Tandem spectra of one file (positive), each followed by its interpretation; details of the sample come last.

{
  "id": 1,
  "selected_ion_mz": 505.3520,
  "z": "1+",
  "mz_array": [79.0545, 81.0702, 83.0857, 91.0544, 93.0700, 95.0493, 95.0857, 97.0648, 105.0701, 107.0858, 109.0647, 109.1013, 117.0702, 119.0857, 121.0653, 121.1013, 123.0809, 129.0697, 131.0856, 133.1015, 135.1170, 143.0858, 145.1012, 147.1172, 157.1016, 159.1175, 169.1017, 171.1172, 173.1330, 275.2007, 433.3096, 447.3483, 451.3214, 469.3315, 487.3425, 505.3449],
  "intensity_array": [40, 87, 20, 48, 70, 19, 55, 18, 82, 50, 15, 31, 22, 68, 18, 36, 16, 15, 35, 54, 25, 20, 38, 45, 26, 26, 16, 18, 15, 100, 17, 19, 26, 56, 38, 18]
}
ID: Ion formula C30H49O6+; adduct and structure open. tR 11.1 min.
Peak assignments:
79.0545: C6H7+
81.0702: C6H9+
83.0857: C6H11+
91.0544: C7H7+
93.0700: C7H9+
95.0493: C6H7O+
95.0857: C7H11+
97.0648: C6H9O+
105.0701: C8H9+
107.0858: C8H11+
109.0647: C7H9O+
109.1013: C8H13+
117.0702: C9H9+
119.0857: C9H11+
121.0653: C8H9O+
121.1013: C9H13+
123.0809: C8H11O+
129.0697: C10H9+
131.0856: C10H11+
133.1015: C10H13+
135.1170: C10H15+
143.0858: C11H11+
145.1012: C11H13+
147.1172: C11H15+
157.1016: C12H13+
159.1175: C12H15+
169.1017: C13H13+
171.1172: C13H15+
173.1330: C13H17+
275.2007: C18H27O2+
433.3096: C30H41O2+
447.3483: C28H47O4+
451.3214: C30H43O3+
469.3315: C30H45O4+
487.3425: C30H47O5+

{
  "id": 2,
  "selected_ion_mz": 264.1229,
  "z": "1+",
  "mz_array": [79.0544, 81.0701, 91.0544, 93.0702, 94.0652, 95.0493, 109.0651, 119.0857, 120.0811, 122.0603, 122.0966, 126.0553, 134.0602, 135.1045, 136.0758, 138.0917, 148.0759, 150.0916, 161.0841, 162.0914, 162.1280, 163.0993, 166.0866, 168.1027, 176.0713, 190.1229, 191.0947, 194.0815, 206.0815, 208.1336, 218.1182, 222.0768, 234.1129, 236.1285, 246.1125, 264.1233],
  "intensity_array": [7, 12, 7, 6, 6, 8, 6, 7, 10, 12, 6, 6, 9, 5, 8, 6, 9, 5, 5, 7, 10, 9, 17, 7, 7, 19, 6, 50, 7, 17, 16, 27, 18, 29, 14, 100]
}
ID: Ion formula C14H18NO4+; adduct and structure open. tR 10.7 min.
Peak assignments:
79.0544: C6H7+
81.0701: C6H9+
91.0544: C7H7+
93.0702: C7H9+
94.0652: C6H8N+
95.0493: C6H7O+
109.0651: C7H9O+
119.0857: C9H11+
120.0811: C8H10N+
122.0603: C7H8NO+
122.0966: C8H12N+
126.0553: C6H8NO2+
134.0602: C8H8NO+
136.0758: C8H10NO+
138.0917: C8H12NO+
148.0759: C9H10NO+
150.0916: C9H12NO+
162.0914: C10H12NO+
162.1280: C11H16N+
163.0993: C10H13NO+•
166.0866: C9H12NO2+
168.1027: C9H14NO2+
176.0713: C10H10NO2+
190.1229: C12H16NO+
191.0947: C11H13NO2+•
194.0815: C10H12NO3+
206.0815: C11H12NO3+
208.1336: C12H18NO2+
218.1182: C13H16NO2+
222.0768: C11H12NO4+
234.1129: C13H16NO3+
236.1285: C13H18NO3+
246.1125: C14H16NO3+
264.1233: C14H18NO4+ (precursor)

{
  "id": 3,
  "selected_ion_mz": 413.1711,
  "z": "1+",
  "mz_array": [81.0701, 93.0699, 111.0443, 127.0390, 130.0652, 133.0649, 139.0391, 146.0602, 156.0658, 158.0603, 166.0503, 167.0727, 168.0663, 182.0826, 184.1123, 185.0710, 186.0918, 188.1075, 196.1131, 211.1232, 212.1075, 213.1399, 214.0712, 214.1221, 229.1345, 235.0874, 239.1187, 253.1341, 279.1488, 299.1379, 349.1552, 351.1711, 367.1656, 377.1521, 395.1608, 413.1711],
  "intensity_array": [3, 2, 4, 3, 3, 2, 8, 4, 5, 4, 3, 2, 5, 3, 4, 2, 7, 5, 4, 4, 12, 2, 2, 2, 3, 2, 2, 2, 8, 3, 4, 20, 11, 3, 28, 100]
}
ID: Likely formula C22H24N2O6 ([M+H]+, ion C22H25N2O6+). tR 11.0 min.
Peak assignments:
81.0701: C6H9+
93.0699: C7H9+
111.0443: C6H7O2+
127.0390: C6H7O3+
130.0652: C9H8N+
133.0649: C9H9O+
139.0391: C7H7O3+
146.0602: C9H8NO+
156.0658: C7H10NO3+
158.0603: C10H8NO+
166.0503: C8H8NO3+
168.0663: C8H10NO3+
184.1123: C13H14N+
185.0710: C11H9N2O+
186.0918: C12H12NO+
188.1075: C12H14NO+
196.1131: C14H14N+
211.1232: C14H15N2+
212.1075: C14H14NO+
213.1399: C14H17N2+
214.0712: C9H12NO5+
214.1221: C14H16NO+
229.1345: C14H17N2O+
235.0874: C15H11N2O+
239.1187: C15H15N2O+
253.1341: C16H17N2O+
279.1488: C18H19N2O+
299.1379: C14H21NO6+•
349.1552: C21H21N2O3+
351.1711: C21H23N2O3+
367.1656: C21H23N2O4+
377.1521: C22H21N2O4+
395.1608: C22H23N2O5+
413.1711: C22H25N2O6+ (precursor)

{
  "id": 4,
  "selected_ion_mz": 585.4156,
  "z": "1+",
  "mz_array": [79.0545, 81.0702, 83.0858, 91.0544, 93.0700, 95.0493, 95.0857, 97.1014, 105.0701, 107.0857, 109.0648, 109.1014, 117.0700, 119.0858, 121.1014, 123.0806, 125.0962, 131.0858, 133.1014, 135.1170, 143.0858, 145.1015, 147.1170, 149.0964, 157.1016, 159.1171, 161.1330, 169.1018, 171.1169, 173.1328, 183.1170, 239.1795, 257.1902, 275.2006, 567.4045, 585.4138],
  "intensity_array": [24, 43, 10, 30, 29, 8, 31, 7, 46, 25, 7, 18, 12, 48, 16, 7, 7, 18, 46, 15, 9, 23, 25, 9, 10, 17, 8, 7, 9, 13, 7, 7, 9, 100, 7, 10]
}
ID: Ion formula C36H57O6+; adduct and structure open. tR 11.1 min.
Peak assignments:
79.0545: C6H7+
81.0702: C6H9+
83.0858: C6H11+
91.0544: C7H7+
93.0700: C7H9+
95.0493: C6H7O+
95.0857: C7H11+
97.1014: C7H13+
105.0701: C8H9+
107.0857: C8H11+
109.0648: C7H9O+
109.1014: C8H13+
117.0700: C9H9+
119.0858: C9H11+
121.1014: C9H13+
123.0806: C8H11O+
125.0962: C8H13O+
131.0858: C10H11+
133.1014: C10H13+
135.1170: C10H15+
143.0858: C11H11+
145.1015: C11H13+
147.1170: C11H15+
149.0964: C10H13O+
157.1016: C12H13+
159.1171: C12H15+
161.1330: C12H17+
169.1018: C13H13+
171.1169: C13H15+
173.1328: C13H17+
183.1170: C14H15+
239.1795: C18H23+
257.1902: C18H25O+
275.2006: C18H27O2+
567.4045: C36H55O5+
585.4138: C36H57O6+ (precursor)

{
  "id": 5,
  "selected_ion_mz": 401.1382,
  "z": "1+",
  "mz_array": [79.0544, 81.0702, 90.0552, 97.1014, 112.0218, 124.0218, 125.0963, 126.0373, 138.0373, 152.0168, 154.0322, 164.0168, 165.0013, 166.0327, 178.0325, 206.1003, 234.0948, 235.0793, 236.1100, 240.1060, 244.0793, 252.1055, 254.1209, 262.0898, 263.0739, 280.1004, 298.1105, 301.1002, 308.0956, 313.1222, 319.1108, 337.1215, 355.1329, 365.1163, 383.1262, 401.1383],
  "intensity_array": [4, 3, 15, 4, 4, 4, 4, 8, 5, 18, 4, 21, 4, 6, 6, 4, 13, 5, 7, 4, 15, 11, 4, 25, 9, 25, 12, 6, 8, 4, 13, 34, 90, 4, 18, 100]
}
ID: Likely formula C17H24N2O7S ([M+H]+, ion C17H25N2O7S+). Likely class: Carboxylic acids and derivatives. tR 10.7 min.
Peak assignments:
90.0552: C3H8NO2+
97.1014: C7H13+
112.0218: C5H6NS+
124.0218: C6H6NS+
125.0963: C8H13O+
126.0373: C6H8NS+
138.0373: C7H8NS+
152.0168: C7H6NOS+
154.0322: C7H8NOS+
164.0168: C8H6NOS+
166.0327: C8H8NOS+
178.0325: C9H8NOS+
206.1003: C12H16NS+
234.0948: C13H16NOS+
235.0793: C13H15O2S+
236.1100: C13H18NOS+
240.1060: C12H18NO2S+
244.0793: C14H14NOS+
252.1055: C13H18NO2S+
262.0898: C14H16NO2S+
263.0739: C14H15O3S+
280.1004: C14H18NO3S+
298.1105: C14H20NO4S+
301.1002: C16H17N2O2S+
308.0956: C15H18NO4S+
313.1222: C14H21N2O4S+
319.1108: C16H19N2O3S+
337.1215: C16H21N2O4S+
355.1329: C16H23N2O5S+
365.1163: C17H21N2O5S+
383.1262: C17H23N2O6S+
401.1383: C17H25N2O7S+ (precursor)

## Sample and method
Species named by the depositors: Solanum lycopersicum
Acquired on: Q Exactive
Material: soil
Extract: methanol-water (1:1)
Method: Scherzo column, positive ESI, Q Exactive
Data set: Tomato Endophyte Positive Mode
Keywords: Tomato, Endophyte
MassIVE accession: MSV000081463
